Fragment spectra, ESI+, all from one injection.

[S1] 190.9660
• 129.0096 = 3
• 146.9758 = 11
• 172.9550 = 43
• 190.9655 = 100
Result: Likely formula C7H4Cl2O2 ([M+H]+, ion C7H5Cl2O2+). Class: Benzene and substituted derivatives. tR 931 s.
Possible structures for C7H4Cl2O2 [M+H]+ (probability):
- 33% 2,4-Dichlorobenzoic acid, O=C(O)c1ccc(Cl)cc1Cl
- 10% 2,6-dichlorobenzoic acid, O=C(O)c1c(Cl)cccc1Cl
- 9% 2,5-dichlorobenzoic acid, O=C(O)c1cc(Cl)ccc1Cl
- 5% 3,4-dichlorobenzoic acid, O=C(O)c1ccc(Cl)c(Cl)c1
- 5% 2,3-dichlorobenzoic acid, O=C(O)c1cccc(Cl)c1Cl
- 38% something else
Fragment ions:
- 190.9655 C7H5Cl2O2+ (precursor)
- 172.9550 C7H3Cl2O+ loss of H2O
- 146.9758 C6H5Cl2+ loss of CO2

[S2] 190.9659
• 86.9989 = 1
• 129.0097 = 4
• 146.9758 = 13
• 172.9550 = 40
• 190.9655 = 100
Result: Likely formula C7H4Cl2O2 ([M+H]+, ion C7H5Cl2O2+). Class: Benzene and substituted derivatives. tR 933 s.
Possible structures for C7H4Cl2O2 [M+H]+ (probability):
- 33% 2,4-Dichlorobenzoic acid, O=C(O)c1ccc(Cl)cc1Cl
- 10% 2,6-dichlorobenzoic acid, O=C(O)c1c(Cl)cccc1Cl
- 9% 2,5-dichlorobenzoic acid, O=C(O)c1cc(Cl)ccc1Cl
- 5% 3,4-dichlorobenzoic acid, O=C(O)c1ccc(Cl)c(Cl)c1
- 5% 2,3-dichlorobenzoic acid, O=C(O)c1cccc(Cl)c1Cl
- 38% something else
Fragment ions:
- 190.9655 C7H5Cl2O2+ (precursor)
- 172.9550 C7H3Cl2O+ loss of H2O
- 146.9758 C6H5Cl2+ loss of CO2

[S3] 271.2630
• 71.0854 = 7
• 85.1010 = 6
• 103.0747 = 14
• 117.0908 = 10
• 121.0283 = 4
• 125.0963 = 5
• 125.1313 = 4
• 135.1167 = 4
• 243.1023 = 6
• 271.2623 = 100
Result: Likely formula C17H34O2 ([M+H]+, ion C17H35O2+). tR 940 s.
Possible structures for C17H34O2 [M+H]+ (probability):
- 16% Methyl hexadecanoate, CCCCCCCCCCCCCCCC(=O)OC
- 84% something else
Fragment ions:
- 271.2623 C17H35O2+ (precursor)
- 135.1167 C10H15+
- 125.1313 C9H17+
- 125.0963 C8H13O+
- 117.0908 C6H13O2+
- 103.0747 C5H11O2+
- 85.1010 C6H13+
- 71.0854 C5H11+

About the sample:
MS platform: LTQ Orbitrap Elite
This injection: method: positive mode DDA LC-MS/MS, LTQ Orbitrap Elite; run type: standard
Title: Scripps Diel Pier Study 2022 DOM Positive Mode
